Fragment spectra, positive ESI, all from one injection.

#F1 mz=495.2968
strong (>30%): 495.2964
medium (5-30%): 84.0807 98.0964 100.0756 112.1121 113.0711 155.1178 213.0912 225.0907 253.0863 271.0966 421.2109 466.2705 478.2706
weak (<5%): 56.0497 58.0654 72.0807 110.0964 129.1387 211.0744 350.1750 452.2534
Ion C28H39N4O4+, likely [M+H]+ of C28H38N4O4; structure open. Class: Macrolactams. (p = 0.97). Eluted at 3.8 min.
Peaks:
  m/z 56.0497 C3H6N+
  m/z 58.0654 C3H8N+
  m/z 72.0807 C4H10N+
  m/z 84.0807 C5H10N+
  m/z 98.0964 C6H12N+
  m/z 100.0756 C5H10NO+
  m/z 110.0964 C7H12N+
  m/z 112.1121 C7H14N+
  m/z 113.0711 C5H9N2O+
  m/z 129.1387 C7H17N2+
  m/z 155.1178 C8H15N2O+
  m/z 211.0744 C14H11O2+
  m/z 213.0912 C14H13O2+
  m/z 225.0907 C15H13O2+
  m/z 253.0863 C16H13O3+
  m/z 350.1750 C22H24NO3+
  m/z 421.2109 C25H29N2O4+
  m/z 452.2534 C26H34N3O4+
  m/z 466.2705 C27H36N3O4+
  m/z 478.2706 C28H36N3O4+
  m/z 495.2964 precursor
Chance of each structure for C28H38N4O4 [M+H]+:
  0.17 O=C1CC2NCCCNCCCCN(CCCN1)C(=O)CCc1ccc(O)c(c1)Oc1ccc2cc1 (in silico)
  0.03 O=C1CC2NCCCNCCCCN(CCCN1)C(=O)C(Cc1ccc(O)cc1)c1cc2ccc1O (in silico)
  0.80 none of these

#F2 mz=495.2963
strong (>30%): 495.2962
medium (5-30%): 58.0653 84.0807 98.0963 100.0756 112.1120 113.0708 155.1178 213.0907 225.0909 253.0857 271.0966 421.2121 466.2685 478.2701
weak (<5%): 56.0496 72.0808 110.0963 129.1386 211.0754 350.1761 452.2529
Ion C28H39N4O4+, likely [M+H]+ of C28H38N4O4; structure open. Class: Macrolactams. (p = 0.97). Eluted at 3.8 min.
Peaks:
  m/z 56.0496 C3H6N+
  m/z 58.0653 C3H8N+
  m/z 72.0808 C4H10N+
  m/z 84.0807 C5H10N+
  m/z 98.0963 C6H12N+
  m/z 100.0756 C5H10NO+
  m/z 110.0963 C7H12N+
  m/z 112.1120 C7H14N+
  m/z 113.0708 C5H9N2O+
  m/z 129.1386 C7H17N2+
  m/z 155.1178 C8H15N2O+
  m/z 211.0754 C14H11O2+
  m/z 213.0907 C14H13O2+
  m/z 225.0909 C15H13O2+
  m/z 253.0857 C16H13O3+
  m/z 350.1761 C22H24NO3+
  m/z 421.2121 C25H29N2O4+
  m/z 452.2529 C26H34N3O4+
  m/z 466.2685 C27H36N3O4+
  m/z 478.2701 C28H36N3O4+
  m/z 495.2962 precursor
Chance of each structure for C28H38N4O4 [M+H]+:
  0.17 O=C1CC2NCCCNCCCCN(CCCN1)C(=O)CCc1ccc(O)c(c1)Oc1ccc2cc1 (in silico)
  0.03 O=C1CC2NCCCNCCCCN(CCCN1)C(=O)C(Cc1ccc(O)cc1)c1cc2ccc1O (in silico)
  0.80 none of these

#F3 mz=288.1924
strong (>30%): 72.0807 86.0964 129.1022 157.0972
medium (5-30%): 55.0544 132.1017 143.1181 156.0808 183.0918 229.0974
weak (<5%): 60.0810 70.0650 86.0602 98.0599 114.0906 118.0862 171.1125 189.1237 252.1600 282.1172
Ion C13H26N3O4+, likely [M+H]+ of C13H25N3O4; structure open. (p = 0.96). Eluted at 3.7 min.
Peaks:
  m/z 55.0544 C4H7+
  m/z 72.0807 C4H10N+
  m/z 86.0964 C5H12N+
  m/z 129.1022 C6H13N2O+
  m/z 132.1017 C6H14NO2+
  m/z 143.1181 C7H15N2O+
  m/z 156.0808 C11H10N+
  m/z 157.0972 C7H13N2O2+
  m/z 171.1125 C8H15N2O2+
  m/z 189.1237 C8H17N2O3+
Chance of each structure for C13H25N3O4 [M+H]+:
  0.14 Val-Gly-Ile, CCC(C)C(NC(=O)CNC(=O)C(N)C(C)C)C(=O)O
  0.11 Val-Gly-Leu, CC(C)CC(NC(=O)CNC(=O)C(N)C(C)C)C(=O)O
  0.03 Gly-Val-Leu, CC(C)CC(NC(=O)C(NC(=O)CN)C(C)C)C(=O)O
  0.72 none of these

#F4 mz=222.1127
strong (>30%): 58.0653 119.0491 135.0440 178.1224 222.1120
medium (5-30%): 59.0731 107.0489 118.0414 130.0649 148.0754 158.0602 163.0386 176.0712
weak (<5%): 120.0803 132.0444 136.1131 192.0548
Ion formula C12H16NO3+; adduct and structure open. (p = 1.00). Eluted at 3.6 min.
Peaks:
  m/z 58.0653 C3H8N+
  m/z 107.0489 C7H7O+
  m/z 118.0414 C8H6O+•
  m/z 119.0491 C8H7O+
  m/z 120.0803 C8H10N+
  m/z 130.0649 C9H8N+
  m/z 132.0444 C8H6NO+
  m/z 135.0440 C8H7O2+
  m/z 148.0754 C9H10NO+
  m/z 158.0602 C10H8NO+
  m/z 163.0386 C9H7O3+
  m/z 176.0712 C10H10NO2+
  m/z 178.1224 C11H16NO+
  m/z 222.1120 precursor

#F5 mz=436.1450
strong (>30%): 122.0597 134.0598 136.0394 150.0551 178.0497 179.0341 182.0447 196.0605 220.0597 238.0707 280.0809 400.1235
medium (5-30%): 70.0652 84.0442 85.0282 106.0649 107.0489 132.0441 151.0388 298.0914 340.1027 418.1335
Ion formula C17H26NO12+; adduct and structure open. (p = 1.00). Eluted at 3.6 min.
Peaks:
  m/z 70.0652 C4H8N+
  m/z 84.0442 C4H6NO+
  m/z 85.0282 C4H5O2+
  m/z 106.0649 C7H8N+
  m/z 107.0489 C7H7O+
  m/z 122.0597 C7H8NO+
  m/z 132.0441 C8H6NO+
  m/z 134.0598 C8H8NO+
  m/z 136.0394 C7H6NO2+
  m/z 150.0551 C8H8NO2+
  m/z 151.0388 C8H7O3+
  m/z 178.0497 C9H8NO3+
  m/z 179.0341 C9H7O4+
  m/z 182.0447 C8H8NO4+
  m/z 196.0605 C9H10NO4+
  m/z 220.0597 C11H10NO4+
  m/z 238.0707 C11H12NO5+
  m/z 298.0914 C13H16NO7+
  m/z 340.1027 C15H18NO8+
  m/z 400.1235 C17H22NO10+
  m/z 418.1335 C17H24NO11+

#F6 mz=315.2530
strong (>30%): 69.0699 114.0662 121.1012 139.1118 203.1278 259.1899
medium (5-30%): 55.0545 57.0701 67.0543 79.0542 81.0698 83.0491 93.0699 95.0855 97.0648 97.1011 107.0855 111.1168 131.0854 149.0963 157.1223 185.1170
[M+H]+ of Dibutyl sebacate (C18H34O4); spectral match. CCCCOC(=O)CCCCCCCCC(=O)OCCCC. Belongs to Lipids and lipid-like molecules / Fatty Acyls. Eluted at 3.9 min.
Peaks:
  m/z 55.0545 C4H7+
  m/z 57.0701 C4H9+
  m/z 67.0543 C5H7+
  m/z 69.0699 C5H9+
  m/z 79.0542 C6H7+
  m/z 81.0698 C6H9+
  m/z 83.0491 C5H7O+
  m/z 93.0699 C7H9+
  m/z 95.0855 C7H11+
  m/z 97.0648 C6H9O+
  m/z 97.1011 C7H13+
  m/z 107.0855 C8H11+
  m/z 111.1168 C8H15+
  m/z 121.1012 C9H13+
  m/z 131.0854 C10H11+
  m/z 139.1118 C9H15O+
  m/z 149.0963 C10H13O+
  m/z 157.1223 C9H17O2+
  m/z 185.1170 C10H17O3+
  m/z 203.1278 C10H19O4+
  m/z 259.1899 C14H27O4+

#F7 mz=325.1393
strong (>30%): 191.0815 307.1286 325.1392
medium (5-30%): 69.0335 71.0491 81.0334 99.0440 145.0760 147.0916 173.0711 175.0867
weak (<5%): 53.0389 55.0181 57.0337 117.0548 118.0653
Ion formula C15H21N2O6+; adduct and structure open. Class: Diazanaphthalenes. (p = 1.00). Eluted at 3.7 min.
Peaks:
  m/z 69.0335 C4H5O+
  m/z 71.0491 C4H7O+
  m/z 81.0334 C5H5O+
  m/z 99.0440 C5H7O2+
  m/z 118.0653 C8H8N+
  m/z 145.0760 C9H9N2+
  m/z 147.0916 C9H11N2+
  m/z 173.0711 C10H9N2O+
  m/z 175.0867 C10H11N2O+
  m/z 191.0815 C10H11N2O2+
  m/z 307.1286 C15H19N2O5+
  m/z 325.1392 precursor

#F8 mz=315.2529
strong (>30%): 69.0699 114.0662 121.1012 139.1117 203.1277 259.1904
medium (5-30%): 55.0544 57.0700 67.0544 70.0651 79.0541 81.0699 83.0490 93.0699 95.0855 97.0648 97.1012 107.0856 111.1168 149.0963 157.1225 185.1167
C18H34O4, seen as [M+H]+. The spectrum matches Dibutyl sebacate, CCCCOC(=O)CCCCCCCCC(=O)OCCCC (MSI level 2). Belongs to Lipids and lipid-like molecules > Fatty Acyls. Eluted at 3.7 min.
Peaks:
  m/z 55.0544 C4H7+
  m/z 57.0700 C4H9+
  m/z 67.0544 C5H7+
  m/z 69.0699 C5H9+
  m/z 79.0541 C6H7+
  m/z 81.0699 C6H9+
  m/z 83.0490 C5H7O+
  m/z 93.0699 C7H9+
  m/z 95.0855 C7H11+
  m/z 97.0648 C6H9O+
  m/z 97.1012 C7H13+
  m/z 107.0856 C8H11+
  m/z 111.1168 C8H15+
  m/z 121.1012 C9H13+
  m/z 139.1117 C9H15O+
  m/z 149.0963 C10H13O+
  m/z 157.1225 C9H17O2+
  m/z 185.1167 C10H17O3+
  m/z 203.1277 C10H19O4+
  m/z 259.1904 C14H27O4+

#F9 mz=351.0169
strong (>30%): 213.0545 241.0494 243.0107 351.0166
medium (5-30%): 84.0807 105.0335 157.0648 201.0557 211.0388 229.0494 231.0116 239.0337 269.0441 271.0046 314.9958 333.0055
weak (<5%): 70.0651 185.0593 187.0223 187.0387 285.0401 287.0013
Ion C15H11O8S+, likely [M+H]+ of C15H10O8S; structure open. (p = 0.98). Eluted at 3.7 min.
Peaks:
  m/z 105.0335 C7H5O+
  m/z 157.0648 C11H9O+
  m/z 185.0593 C12H9O2+
  m/z 187.0387 C11H7O3+
  m/z 211.0388 C13H7O3+
  m/z 213.0545 C13H9O3+
  m/z 229.0494 C13H9O4+
  m/z 231.0116 C12H7O3S+
  m/z 241.0494 C14H9O4+
  m/z 243.0107 C13H7O3S+
  m/z 269.0441 C15H9O5+
  m/z 285.0401 C15H9O6+
  m/z 333.0055 C15H9O7S+
  m/z 351.0166 precursor
Chance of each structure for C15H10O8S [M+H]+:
  0.11 O=c1c(O)c(-c2ccccc2)oc2cc(O)c(S(=O)(=O)O)c(O)c12 (in silico)
  0.04 3,5,7-trihydroxy-4-oxo-2-phenylchromene-8-sulfonic acid, O=c1c(O)c(-c2ccccc2)oc2c(S(=O)(=O)O)c(O)cc(O)c12
  0.04 5,6,7-trihydroxy-4-oxo-2-phenylchromene-8-sulfonic acid, O=c1cc(-c2ccccc2)oc2c(S(=O)(=O)O)c(O)c(O)c(O)c12
  0.03 O=c1c(-c2ccc(O)c(S(=O)(=O)O)c2)coc2cc(O)cc(O)c12
  0.78 none of these

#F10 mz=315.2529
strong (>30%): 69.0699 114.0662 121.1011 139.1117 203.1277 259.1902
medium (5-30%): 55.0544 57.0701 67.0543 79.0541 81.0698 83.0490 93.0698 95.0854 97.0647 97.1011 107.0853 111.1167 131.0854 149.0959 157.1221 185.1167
C18H34O4, seen as [M+H]+. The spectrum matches Dibutyl sebacate, CCCCOC(=O)CCCCCCCCC(=O)OCCCC (MSI level 2). (Lipids and lipid-like molecules / Fatty Acyls). Eluted at 3.8 min.
Peaks:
  m/z 55.0544 C4H7+
  m/z 57.0701 C4H9+
  m/z 67.0543 C5H7+
  m/z 69.0699 C5H9+
  m/z 79.0541 C6H7+
  m/z 81.0698 C6H9+
  m/z 83.0490 C5H7O+
  m/z 93.0698 C7H9+
  m/z 95.0854 C7H11+
  m/z 97.0647 C6H9O+
  m/z 97.1011 C7H13+
  m/z 107.0853 C8H11+
  m/z 111.1167 C8H15+
  m/z 121.1011 C9H13+
  m/z 131.0854 C10H11+
  m/z 139.1117 C9H15O+
  m/z 149.0959 C10H13O+
  m/z 157.1221 C9H17O2+
  m/z 185.1167 C10H17O3+
  m/z 203.1277 C10H19O4+
  m/z 259.1902 C14H27O4+

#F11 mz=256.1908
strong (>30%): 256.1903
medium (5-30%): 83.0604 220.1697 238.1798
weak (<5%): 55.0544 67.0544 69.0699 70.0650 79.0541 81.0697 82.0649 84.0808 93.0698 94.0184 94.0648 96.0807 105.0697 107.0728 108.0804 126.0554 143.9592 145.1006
Ion formula C14H26NO3+; adduct and structure open. (p = 1.00). Eluted at 3.6 min.
Peaks:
  m/z 55.0544 C4H7+
  m/z 67.0544 C5H7+
  m/z 69.0699 C5H9+
  m/z 70.0650 C4H8N+
  m/z 79.0541 C6H7+
  m/z 81.0697 C6H9+
  m/z 82.0649 C5H8N+
  m/z 84.0808 C5H10N+
  m/z 93.0698 C7H9+
  m/z 94.0648 C6H8N+
  m/z 96.0807 C6H10N+
  m/z 105.0697 C8H9+
  m/z 107.0728 C7H9N+•
  m/z 108.0804 C7H10N+
  m/z 126.0554 C6H8NO2+
  m/z 145.1006 C11H13+
  m/z 220.1697 C14H22NO+
  m/z 238.1798 C14H24NO2+
  m/z 256.1903 precursor

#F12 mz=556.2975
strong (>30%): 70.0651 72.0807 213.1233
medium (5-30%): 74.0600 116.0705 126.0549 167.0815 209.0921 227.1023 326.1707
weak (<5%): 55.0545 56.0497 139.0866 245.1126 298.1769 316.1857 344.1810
Ion C25H42N5O9+, likely [M+H]+ of C25H41N5O9; structure open. Class: Polypeptides. (p = 0.99). Eluted at 3.8 min.
Peaks:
  m/z 70.0651 C4H8N+
  m/z 72.0807 C4H10N+
  m/z 74.0600 C3H8NO+
  m/z 116.0705 C5H10NO2+
  m/z 126.0549 C6H8NO2+
  m/z 167.0815 C8H11N2O2+
  m/z 209.0921 C10H13N2O3+
  m/z 213.1233 C10H17N2O3+
  m/z 227.1023 C10H15N2O4+
  m/z 326.1707 C15H24N3O5+
  m/z 344.1810 C15H26N3O6+
Chance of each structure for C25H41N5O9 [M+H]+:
  0.20 CC(=O)NC(C(=O)NC(C(=O)NC(C(=O)N1CCCC1C(=O)N1CCCC1C(=O)O)C(C)C)C(C)O)C(C)O (in silico)
  0.80 none of these

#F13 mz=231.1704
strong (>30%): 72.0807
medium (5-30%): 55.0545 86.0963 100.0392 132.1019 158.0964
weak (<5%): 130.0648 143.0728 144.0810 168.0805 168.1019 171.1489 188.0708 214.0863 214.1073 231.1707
Ion C11H23N2O3+, likely [M+H]+ of C11H22N2O3; structure open. Class: Carboxylic acids and derivatives. (p = 1.00). Eluted at 3.7 min.
Peaks:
  m/z 55.0545 C4H7+
  m/z 72.0807 C4H10N+
  m/z 86.0963 C5H12N+
  m/z 100.0392 C4H6NO2+
  m/z 132.1019 C6H14NO2+
  m/z 231.1707 precursor
Chance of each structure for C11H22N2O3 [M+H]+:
  0.18 Valylleucine, CC(C)CC(NC(=O)C(N)C(C)C)C(=O)O
  0.06 ValylIsoleucine, CCC(C)C(NC(=O)C(N)C(C)C)C(=O)O
  0.76 none of these

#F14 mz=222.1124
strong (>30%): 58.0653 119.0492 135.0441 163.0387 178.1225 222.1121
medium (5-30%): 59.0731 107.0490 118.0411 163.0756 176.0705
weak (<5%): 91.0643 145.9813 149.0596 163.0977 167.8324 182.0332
Ion formula C12H16NO3+; adduct and structure open. (p = 1.00). Eluted at 3.8 min.
Peaks:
  m/z 58.0653 C3H8N+
  m/z 107.0490 C7H7O+
  m/z 118.0411 C8H6O+•
  m/z 119.0492 C8H7O+
  m/z 135.0441 C8H7O2+
  m/z 149.0596 C9H9O2+
  m/z 163.0387 C9H7O3+
  m/z 163.0756 C10H11O2+
  m/z 176.0705 C10H10NO2+
  m/z 178.1225 C11H16NO+
  m/z 222.1121 precursor

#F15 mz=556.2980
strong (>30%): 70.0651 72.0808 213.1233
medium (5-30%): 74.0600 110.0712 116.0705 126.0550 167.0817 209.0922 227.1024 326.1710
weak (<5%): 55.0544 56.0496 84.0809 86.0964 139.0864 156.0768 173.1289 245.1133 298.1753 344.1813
Ion C25H42N5O9+, likely [M+H]+ of C25H41N5O9; structure open. Class: Polypeptides. (p = 0.99). Eluted at 3.7 min.
Peaks:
  m/z 56.0496 C3H6N+
  m/z 70.0651 C4H8N+
  m/z 72.0808 C4H10N+
  m/z 74.0600 C3H8NO+
  m/z 110.0712 C5H8N3+
  m/z 116.0705 C5H10NO2+
  m/z 126.0550 C6H8NO2+
  m/z 156.0768 C6H10N3O2+
  m/z 167.0817 C8H11N2O2+
  m/z 209.0922 C10H13N2O3+
  m/z 213.1233 C10H17N2O3+
  m/z 227.1024 C10H15N2O4+
  m/z 326.1710 C15H24N3O5+
Chance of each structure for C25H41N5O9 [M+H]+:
  0.20 CC(=O)NC(C(=O)NC(C(=O)NC(C(=O)N1CCCC1C(=O)N1CCCC1C(=O)O)C(C)C)C(C)O)C(C)O (in silico)
  0.80 none of these

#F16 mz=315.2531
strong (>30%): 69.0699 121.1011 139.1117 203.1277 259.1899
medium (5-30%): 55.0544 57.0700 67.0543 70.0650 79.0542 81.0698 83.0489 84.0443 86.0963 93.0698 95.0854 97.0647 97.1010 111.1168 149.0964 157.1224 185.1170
Putatively Dibutyl sebacate (C18H34O4, [M+H]+): CCCCOC(=O)CCCCCCCCC(=O)OCCCC. Class: Lipids and lipid-like molecules > Fatty Acyls. Eluted at 3.6 min.
Peaks:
  m/z 55.0544 C4H7+
  m/z 57.0700 C4H9+
  m/z 67.0543 C5H7+
  m/z 69.0699 C5H9+
  m/z 79.0542 C6H7+
  m/z 81.0698 C6H9+
  m/z 83.0489 C5H7O+
  m/z 93.0698 C7H9+
  m/z 95.0854 C7H11+
  m/z 97.0647 C6H9O+
  m/z 97.1010 C7H13+
  m/z 111.1168 C8H15+
  m/z 121.1011 C9H13+
  m/z 139.1117 C9H15O+
  m/z 149.0964 C10H13O+
  m/z 157.1224 C9H17O2+
  m/z 185.1170 C10H17O3+
  m/z 203.1277 C10H19O4+
  m/z 259.1899 C14H27O4+

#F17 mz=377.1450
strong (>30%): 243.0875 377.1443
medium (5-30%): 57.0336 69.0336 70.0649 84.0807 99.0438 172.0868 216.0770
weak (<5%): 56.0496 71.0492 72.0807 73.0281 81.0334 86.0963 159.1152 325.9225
C17H20N4O6, seen as [M+H]+. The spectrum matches Riboflavin, Cc1cc2nc3c(=O)[nH]c(=O)nc-3n(CC(O)C(O)C(O)CO)c2cc1C (MSI level 2). Belongs to Pteridines and derivatives. Eluted at 3.8 min.
Peaks:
  m/z 57.0336 C3H5O+
  m/z 69.0336 C4H5O+
  m/z 71.0492 C4H7O+
  m/z 81.0334 C5H5O+
  m/z 99.0438 C5H7O2+
  m/z 172.0868 C10H10N3+
  m/z 216.0770 C11H10N3O2+
  m/z 243.0875 C12H11N4O2+
  m/z 377.1443 precursor

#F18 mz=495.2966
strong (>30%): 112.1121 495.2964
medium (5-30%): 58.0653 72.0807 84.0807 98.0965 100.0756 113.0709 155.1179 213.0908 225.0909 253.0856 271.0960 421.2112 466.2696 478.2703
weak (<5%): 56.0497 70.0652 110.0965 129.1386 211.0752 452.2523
Ion C28H39N4O4+, likely [M+H]+ of C28H38N4O4; structure open. Class: Macrolactams. (p = 0.97). Eluted at 3.7 min.
Peaks:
  m/z 56.0497 C3H6N+
  m/z 58.0653 C3H8N+
  m/z 70.0652 C4H8N+
  m/z 72.0807 C4H10N+
  m/z 84.0807 C5H10N+
  m/z 98.0965 C6H12N+
  m/z 100.0756 C5H10NO+
  m/z 110.0965 C7H12N+
  m/z 112.1121 C7H14N+
  m/z 113.0709 C5H9N2O+
  m/z 129.1386 C7H17N2+
  m/z 155.1179 C8H15N2O+
  m/z 211.0752 C14H11O2+
  m/z 213.0908 C14H13O2+
  m/z 225.0909 C15H13O2+
  m/z 253.0856 C16H13O3+
  m/z 271.0960 C16H15O4+
  m/z 421.2112 C25H29N2O4+
  m/z 452.2523 C26H34N3O4+
  m/z 466.2696 C27H36N3O4+
  m/z 478.2703 C28H36N3O4+
  m/z 495.2964 precursor
Chance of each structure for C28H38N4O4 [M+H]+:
  0.17 O=C1CC2NCCCNCCCCN(CCCN1)C(=O)CCc1ccc(O)c(c1)Oc1ccc2cc1 (in silico)
  0.03 O=C1CC2NCCCNCCCCN(CCCN1)C(=O)C(Cc1ccc(O)cc1)c1cc2ccc1O (in silico)
  0.80 none of these

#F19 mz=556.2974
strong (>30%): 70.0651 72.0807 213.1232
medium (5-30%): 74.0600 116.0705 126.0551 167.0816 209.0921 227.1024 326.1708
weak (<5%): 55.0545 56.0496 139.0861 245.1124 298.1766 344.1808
Ion C25H42N5O9+, likely [M+H]+ of C25H41N5O9; structure open. Class: Polypeptides. (p = 0.99). Eluted at 3.7 min.
Peaks:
  m/z 70.0651 C4H8N+
  m/z 72.0807 C4H10N+
  m/z 74.0600 C3H8NO+
  m/z 116.0705 C5H10NO2+
  m/z 126.0551 C6H8NO2+
  m/z 167.0816 C8H11N2O2+
  m/z 209.0921 C10H13N2O3+
  m/z 213.1232 C10H17N2O3+
  m/z 227.1024 C10H15N2O4+
  m/z 326.1708 C15H24N3O5+
  m/z 344.1808 C15H26N3O6+
Chance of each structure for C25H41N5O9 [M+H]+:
  0.20 CC(=O)NC(C(=O)NC(C(=O)NC(C(=O)N1CCCC1C(=O)N1CCCC1C(=O)O)C(C)C)C(C)O)C(C)O (in silico)
  0.80 none of these

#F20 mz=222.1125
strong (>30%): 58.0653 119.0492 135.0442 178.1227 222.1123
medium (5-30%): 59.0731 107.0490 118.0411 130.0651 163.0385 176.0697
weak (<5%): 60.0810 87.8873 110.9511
Ion formula C12H16NO3+; adduct and structure open. (p = 1.00). Eluted at 3.7 min.
Peaks:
  m/z 58.0653 C3H8N+
  m/z 60.0810 C3H10N+
  m/z 107.0490 C7H7O+
  m/z 118.0411 C8H6O+•
  m/z 119.0492 C8H7O+
  m/z 130.0651 C9H8N+
  m/z 135.0442 C8H7O2+
  m/z 163.0385 C9H7O3+
  m/z 176.0697 C10H10NO2+
  m/z 178.1227 C11H16NO+
  m/z 222.1123 precursor

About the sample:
Organism: Mus musculus
Acquired on: Q Exactive
Preparation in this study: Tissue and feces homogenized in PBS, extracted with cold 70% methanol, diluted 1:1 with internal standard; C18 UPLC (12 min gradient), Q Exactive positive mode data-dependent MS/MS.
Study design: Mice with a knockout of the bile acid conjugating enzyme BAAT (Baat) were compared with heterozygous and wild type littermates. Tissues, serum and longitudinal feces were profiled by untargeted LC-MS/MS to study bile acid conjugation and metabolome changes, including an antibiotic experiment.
Extract: 70% methanol
Material: feces
Genotype: Baat knockout
Study: BAAT knockout mouse metabolome
